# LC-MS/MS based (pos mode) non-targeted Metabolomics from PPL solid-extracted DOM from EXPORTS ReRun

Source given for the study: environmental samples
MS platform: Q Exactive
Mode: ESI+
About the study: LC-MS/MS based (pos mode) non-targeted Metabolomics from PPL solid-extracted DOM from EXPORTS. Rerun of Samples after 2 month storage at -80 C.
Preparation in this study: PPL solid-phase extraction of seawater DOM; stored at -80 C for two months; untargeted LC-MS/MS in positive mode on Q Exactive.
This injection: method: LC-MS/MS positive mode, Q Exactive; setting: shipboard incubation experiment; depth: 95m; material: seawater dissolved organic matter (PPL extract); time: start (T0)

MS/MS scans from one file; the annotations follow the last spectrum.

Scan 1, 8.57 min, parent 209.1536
strong (>30%): 209.1536 [C13H21O2+ precursor]
medium (5-30%): 57.0707 [C4H9+] 117.9595 193.1230 [C12H17O2+ (CH4 lost)]
weak (<5%): 67.0546 [C5H7+] 71.0132 [C3H3O2+] 74.9814 80.9482 81.0703 [C6H9+] 83.0858 [C6H11+] 107.0854 [C8H11+] 109.0652 [C7H9O+] 111.0437 [C6H7O2+ (C7H14 lost)] 116.9272 121.1017 [C9H13+ (C4H8O2 lost)] 123.0807 [C8H11O+ (C5H10O lost)] 135.0806 [C9H11O+ (C4H10O lost)] 135.1163 [C10H15+ (C3H6O2 lost)] 135.9701 149.0960 [C10H13O+ (C3H8O lost)] 149.1325 [C11H17+ (C2H4O2 lost)] 153.0907 [C9H13O2+ (C4H8 lost)] 163.1114 [C11H15O+ (C2H6O lost)] 181.1027 181.1218 [C11H17O2+ (C2H4 lost)] 186.9059 191.1066 194.1309 [C12H18O2+•]
Scan 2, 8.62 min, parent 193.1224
strong (>30%): 57.0706 [C4H9+] 193.1223 [C12H17O2+ precursor]
medium (5-30%): 109.0652 [C7H9O+ (C5H8O lost)] 137.0598 [C8H9O2+ (C4H8 lost)]
weak (<5%): 67.0543 105.0703 119.0856 [C9H11+ (C3H6O2 lost)] 123.0797 133.1010 [C10H13+ (C2H4O2 lost)] 137.0960 [C9H13O+ (C3H4O lost)] 146.9742 147.1169 [C11H15+ (CH2O2 lost)] 169.9899 175.1487
Scan 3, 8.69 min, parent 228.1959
strong (>30%): 67.0549 [C5H7+] 81.0704 [C6H9+] 83.0860 [C6H11+] 95.0860 [C7H11+] 109.1015 [C8H13+] 175.1481 [C13H19+ (2 H2O + NH3 lost)]
medium (5-30%): 55.0549 [C4H7+] 69.0706 [C5H9+] 85.0653 [C5H9O+] 93.0704 [C7H9+] 97.0653 [C6H9O+] 97.1016 [C7H13+] 107.0859 [C8H11+] 111.0809 [C7H11O+] 119.0858 [C9H11+] 123.1171 [C9H15+] 133.1012 [C10H13+ (C3H13NO2 lost)] 147.1169 [C11H15+ (C2H11NO2 lost)] 151.1478 [C11H19+ (C2H7NO2 lost)] 193.1585 [C13H21O+ (H2O + NH3 lost)]
weak (<5%): 57.0705 71.0496 [C4H7O+] 79.0547 91.0543 [C7H7+] 100.1124 105.0700 111.1169 121.1015 123.0807 135.1167 137.0962 149.1325 151.1117 181.9507 210.1850 211.1689
Scan 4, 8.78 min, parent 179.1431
strong (>30%): 179.1431 [C12H19O+ precursor]
medium (5-30%): 69.0705 [C5H9+] 81.0704 [C6H9+ (C6H10O lost)] 95.0859 [C7H11+ (C5H8O lost)] 109.0651 [C7H9O+ (C5H10 lost)] 119.0857 [C9H11+ (C3H8O lost)] 123.0805 [C8H11O+ (C4H8 lost)] 155.9336 155.9747
weak (<5%): 55.0549 [C4H7+] 57.0704 [C4H9+] 67.0547 [C5H7+] 79.0548 [C6H7+] 83.0494 [C5H7O+ (C7H12 lost)] 83.0860 [C6H11+ (C6H8O lost)] 84.9380 93.0705 [C7H9+ (C5H10O lost)] 96.8969 96.9379 102.9483 105.0702 [C8H9+ (C4H10O lost)] 107.0858 [C8H11+ (C4H8O lost)] 109.1016 [C8H13+ (C4H6O lost)] 114.9484 118.9672 121.1016 [C9H13+ (C3H6O lost)] 126.9718 128.9512 132.9587 133.1013 [C10H13+ (C2H6O lost)] 135.1174 [C10H15+ (C2H4O lost)] 137.0958 [C9H13O+ (C3H6 lost)] 137.9231 140.9515 141.9593 161.1325 [C12H17+ (H2O lost)]
Scan 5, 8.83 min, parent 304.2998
strong (>30%): 58.0658 [C3H8N+] 91.0547 [C7H7+] 212.2372 [C14H30N+ (C7H8 lost)] 304.2995 [C21H38N+ precursor]
weak (<5%): 218.2592
Scan 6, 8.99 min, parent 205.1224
strong (>30%): 113.9641 123.0807 [C8H11O+ (C5H6O lost)] 205.1226 [C13H17O2+ precursor]
medium (5-30%): 57.0705 [C4H9+] 121.1014 [C9H13+ (C4H4O2 lost)] 131.0857 [C10H11+ (C3H6O2 lost)] 131.9744 145.1008 [C11H13+ (C2H4O2 lost)] 154.9907 159.1164 [C12H15+ (CH2O2 lost)] 163.1113 [C11H15O+ (C2H2O lost)] 187.1117 [C13H15O+ (H2O lost)]
weak (<5%): 69.8981 89.0781 93.0696 [C7H9+] 107.0857 [C8H11+ (C5H6O2 lost)] 117.0695 119.0863 132.0014 135.0804 135.1173 [C10H15+ (C3H2O2 lost)] 162.1044 187.1481
Scan 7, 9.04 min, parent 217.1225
strong (>30%): 171.1169 [C13H15+ (CH2O2 lost)] 217.1234 [C14H17O2+ precursor]
medium (5-30%): 56.9268 67.9715 81.0706 [C6H9+] 83.0620 131.0855 [C10H11+ (C4H6O2 lost)] 133.0992 143.0854 [C11H11+ (C3H6O2 lost)] 145.1006 [C11H13+ (C3H4O2 lost)] 147.0796 152.9389 155.0698 156.0942 [C12H12+•] 157.1005 160.0883 [C11H12O+•] 161.0957 [C11H13O+ (C3H4O lost)] 173.1325 [C13H17+ (CO2 lost)] 175.0759 [C11H11O2+ (C3H6 lost)] 175.1113 [C12H15O+ (C2H2O lost)] 189.1268 199.1121 [C14H15O+ (H2O lost)]
Scan 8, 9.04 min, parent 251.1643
strong (>30%): 145.1012 [C11H13+] 173.1329 [C13H17+ (C2H6O3 lost)] 219.1378 [C14H19O2+ (CH4O lost)]
medium (5-30%): 57.0704 [C4H9+] 57.9030 59.0496 [C3H7O+] 86.8777 93.0699 [C7H9+] 98.9845 107.0857 [C8H11+] 109.1017 [C8H13+] 119.0857 [C9H11+] 121.1016 [C9H13+] 123.0803 [C8H11O+] 131.0858 [C10H11+] 135.0801 [C9H11O+] 135.1166 [C10H15+] 154.1291 163.0003 177.1283 [C12H17O+ (C3H6O2 lost)] 177.8365 191.1425 [C13H19O+ (C2H4O2 lost)] 204.9280
Scan 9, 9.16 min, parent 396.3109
strong (>30%): 74.0971 [C4H12N+]
medium (5-30%): 57.0705 [C4H9+] 218.7934
weak (<5%): 189.7762 202.8849 303.3161
Scan 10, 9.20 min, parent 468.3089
strong (>30%): 74.0972 [C4H12N+] 104.1074 [C5H14NO+] 184.0735 [C5H15NO4P+]
medium (5-30%): 57.0706 [C4H9+] 60.0814 [C3H10N+] 86.0970 [C5H12N+] 125.0001 [C2H6O4P+] 450.2936
weak (<5%): 243.1026
Scan 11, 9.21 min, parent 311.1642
strong (>30%): 237.1273 [C17H17O+ (C3H6O2 lost)]
medium (5-30%): 159.1174 [C12H15+] 209.1322 [C16H17+] 223.1482 [C17H19+ (C3H4O3 lost)] 265.1949 279.1377 [C19H19O2+ (CH4O lost)] 311.1636 [C20H23O3+ precursor]
weak (<5%): 62.9577 85.0644 107.0861 111.0816 145.1008 [C11H13+] 159.9696 171.1168 183.1193 195.1160 233.1314 251.1433 [C18H19O+ (C2H4O2 lost)] 265.1561 296.1411
Scan 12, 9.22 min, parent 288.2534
strong (>30%): 88.0762 [C4H10NO+] 106.0866 [C4H12NO2+]
medium (5-30%): 57.0706 [C4H9+] 70.0658 [C4H8N+] 227.2005 [C14H27O2+ (C2H7NO lost)]
weak (<5%): 67.0551 [C5H7+] 71.0862 [C5H11+] 85.1013 [C6H13+] 95.0857 [C7H11+] 109.1011 [C8H13+] 270.2431 [C16H32NO2+ (H2O lost)] 288.2519 [C16H34NO3+ precursor]
Scan 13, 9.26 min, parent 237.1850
strong (>30%): 83.0497 [C5H7O+] 139.1119 [C9H15O+ (C6H10O lost)] 181.1223 [C11H17O2+ (C4H8 lost)] 237.1857 [C15H25O2+ precursor]
medium (5-30%): 93.0703 [C7H9+] 97.0652 [C6H9O+] 121.1015 [C9H13+] 153.1274 [C10H17O+ (C5H8O lost)]
weak (<5%): 55.0550 55.9349 57.0707 81.0704 83.0859 85.0548 95.0858 105.0701 107.0855 109.0654 111.0808 119.0855 123.0812 135.1165 153.0914 155.1528 161.1322 [C12H17+ (C3H8O2 lost)] 163.1115 213.9217 219.1736
Scan 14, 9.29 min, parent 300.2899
strong (>30%): 58.0658 [C3H8N+] 104.0710 [C4H10NO2+] 300.2898 [C18H38NO2+ precursor]
medium (5-30%): 57.0706 [C4H9+] 71.0862 [C5H11+] 85.1017 [C6H13+]
weak (<5%): 92.8804 151.9405 217.9356 278.7724
Scan 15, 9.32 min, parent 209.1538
strong (>30%): 69.0705 [C5H9+] 111.1172 [C8H15+ (C5H6O2 lost)]
medium (5-30%): 55.0549 [C4H7+] 57.0705 [C4H9+] 99.0446 [C5H7O2+] 107.0859 [C8H11+] 117.9599 121.1012 [C9H13+ (C4H8O2 lost)] 209.1529 [C13H21O2+ precursor]
weak (<5%): 50.0726 80.9485 81.0703 85.0290 [C4H5O2+] 93.0702 95.0859 [C7H11+] 123.1164 135.9700 138.1310 180.8876 186.0613
Scan 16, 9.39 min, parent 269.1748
strong (>30%): 195.1381 [C12H19O2+ (C3H6O2 lost)]
medium (5-30%): 57.0706 [C4H9+] 73.0654 [C4H9O+] 95.0861 [C7H11+] 107.0859 [C8H11+] 109.1016 [C8H13+] 111.0807 [C7H11O+] 125.0964 [C8H13O+] 135.0806 [C9H11O+] 137.0962 [C9H13O+] 139.0755 [C8H11O2+] 149.1326 [C11H17+] 151.1483 [C11H19+] 167.1432 [C11H19O+] 175.1481 [C13H19+ (C2H6O4 lost)] 191.1432 [C13H19O+ (C2H6O3 lost)] 193.1590 [C13H21O+ (C2H4O3 lost)]
weak (<5%): 55.0549 59.0499 81.0707 83.0497 83.0862 93.0703 109.0655 119.0854 121.1012 123.0808 123.1171 135.1169 151.1116 153.0911 [C9H13O2+] 167.1079 173.1324 177.1273 237.1478 269.1768 [C15H25O4+ precursor]
Scan 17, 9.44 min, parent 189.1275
strong (>30%): 119.0495 [C8H7O+ (C5H10 lost)] 189.1274 [C13H17O+ precursor]
medium (5-30%): 105.0702 [C8H9+ (C5H8O lost)] 119.0856 [C9H11+ (C4H6O lost)] 121.9731 133.1012 [C10H13+ (C3H4O lost)] 143.0854 [C11H11+ (C2H6O lost)] 147.0813 [C10H11O+ (C3H6 lost)] 147.1170 [C11H15+ (C2H2O lost)] 156.0935 [C12H12+•] 161.0964 [C11H13O+ (C2H4 lost)] 171.1172 [C13H15+ (H2O lost)]
weak (<5%): 90.0178 161.1315
Scan 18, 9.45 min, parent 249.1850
strong (>30%): 69.0706 [C5H9+] 133.1013 [C10H13+] 147.1169 [C11H15+] 163.1484 [C12H19+ (C4H6O2 lost)] 213.1637 [C16H21+ (2 H2O lost)] 231.1744 [C16H23O+ (H2O lost)] 249.1851 [C16H25O2+ precursor]
medium (5-30%): 59.0499 [C3H7O+] 81.0702 [C6H9+] 83.0859 [C6H11+] 93.0700 [C7H9+] 95.0860 [C7H11+] 105.0703 [C8H9+] 107.0859 [C8H11+] 109.1014 [C8H13+] 119.0855 [C9H11+] 121.1015 [C9H13+] 123.1167 [C9H15+] 125.0959 [C8H13O+] 135.1165 [C10H15+] 145.1010 [C11H13+] 149.1331 [C11H17+] 157.1004 161.0955 [C11H13O+ (C5H12O lost)] 161.1328 [C12H17+ (C4H8O2 lost)] 165.1272 [C11H17O+ (C5H8O lost)] 171.1162 173.1325 [C13H17+ (C3H8O2 lost)] 177.1642 [C13H21+ (C3H4O2 lost)] 189.1268 189.1642 [C14H21+ (C2H4O2 lost)] 198.1398 203.1435 [C14H19O+ (C2H6O lost)] 203.1792 [C15H23+ (CH2O2 lost)] 207.1744 [C14H23O+ (C2H2O lost)] 221.1899 [C15H25O+ (CO lost)]

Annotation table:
1 (209.1536): Composition C13H21O2+; not identified further.
2 (193.1224): Ion C12H17O2+, likely [M+H]+ of C12H16O2; structure open. Likely class: Benzene and substituted derivatives.
Ranked candidates for C12H16O2 [M+H]+: 3-tert-butyl-4-methoxybenzaldehyde, COc1ccc(C=O)cc1C(C)(C)C 0.10; 5-tert-butyl-2-methoxybenzaldehyde, COc1ccc(C(C)(C)C)cc1C=O 0.05; something else 0.85
3 (228.1959): Composition C13H26NO2+; not identified further. Likely class: Fatty Acyls.
4 (179.1431): Composition C12H19O+; not identified further.
5 (304.2998): [M]+ of C21H38N: Benzododecinium, CCCCCCCCCCCC[N+](C)(C)Cc1ccccc1, or an isomer much like it.
Ranked candidates for C21H38N [M]+: Benzododecinium, CCCCCCCCCCCC[N+](C)(C)Cc1ccccc1 0.97; something else 0.03
6 (205.1224): Composition C13H17O2+; not identified further.
7 (217.1225): Composition C14H17O2+; not identified further.
8 (251.1643): Ion C15H23O3+, likely [M+H]+ of C15H22O3; structure open.
9 (396.3109): Composition C23H42NO4+; not identified further.
10 (468.3089): Fragments are those of a lysophosphatidylcholine. Mass fits LPC 14:0, C22H46NO7P, as [M+H]+.
11 (311.1642): Composition C20H23O3+; not identified further.
12 (288.2534): Neutral formula C16H33NO3 ([M+H]+); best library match Lauryl diethanolamide, SMILES CCCCCCCCCCCC(=O)N(CCO)CCO. Chain isomers are possible.
13 (237.1850): Composition C15H25O2+; not identified further.
14 (300.2899): Composition C18H38NO2+; not identified further.
Ranked candidates: laurcetium, CCCCCCCCCCCC[N+](C)(C)CC(=O)OCC as [M]+ 0.06; carboxymethyl-dimethyl-tetradecylazanium, CCCCCCCCCCCCCC[N+](C)(C)CC(=O)O as [M+H]+ 0.04; something else 0.90
15 (209.1538): Composition C13H21O2+; not identified further.
16 (269.1748): Ion C15H25O4+, likely [M+H]+ of C15H24O4; structure open.
17 (189.1275): Composition C13H17O+; not identified further.
18 (249.1850): Composition C16H25O2+; not identified further.
